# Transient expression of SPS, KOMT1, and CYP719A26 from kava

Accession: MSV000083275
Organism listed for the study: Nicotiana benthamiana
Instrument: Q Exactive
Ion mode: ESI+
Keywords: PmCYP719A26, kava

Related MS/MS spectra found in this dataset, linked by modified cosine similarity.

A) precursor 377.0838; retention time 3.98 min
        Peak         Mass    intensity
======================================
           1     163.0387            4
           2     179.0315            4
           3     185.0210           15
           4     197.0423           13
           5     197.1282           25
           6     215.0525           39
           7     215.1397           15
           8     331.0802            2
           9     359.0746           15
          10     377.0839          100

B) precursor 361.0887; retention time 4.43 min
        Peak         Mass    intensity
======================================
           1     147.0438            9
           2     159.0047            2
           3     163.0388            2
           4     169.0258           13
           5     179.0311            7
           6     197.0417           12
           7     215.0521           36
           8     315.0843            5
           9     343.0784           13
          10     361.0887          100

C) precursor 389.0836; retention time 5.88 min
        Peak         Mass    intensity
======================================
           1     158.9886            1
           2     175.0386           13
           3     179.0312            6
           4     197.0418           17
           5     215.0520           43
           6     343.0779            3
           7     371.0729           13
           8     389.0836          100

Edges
C = B +CO (27.9948)
A = B +O (15.9950)

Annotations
B: Level 2: 1,3,4-trihydroxy-5-[(E)-3-(4-hydroxyphenyl)prop-2-enoyl]oxycyclohexane-1-carboxylic acid | C16H18O8 | [M+Na]+ | O=C(C=Cc1ccc(O)cc1)OC1CC(O)(C(=O)O)CC(O)C1O. Belongs to Organooxygen compounds.
C: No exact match. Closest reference: Chlorogenic Acid, O=C(C=Cc1ccc(O)c(O)c1)OC1CC(O)(C(=O)O)CC(O)C1O ([M+Na]+ 377.0843), shifted by +12.0000 (+C). Formula C17H18O9, [M+Na]+. Treat the relationship as a lead only.
A: [M+Na]+ of C16H18O9: Chlorogenic Acid, O=C(C=Cc1ccc(O)c(O)c1)OC1CC(O)(C(=O)O)CC(O)C1O, or an isomer much like it. Likely class: Organooxygen compounds.
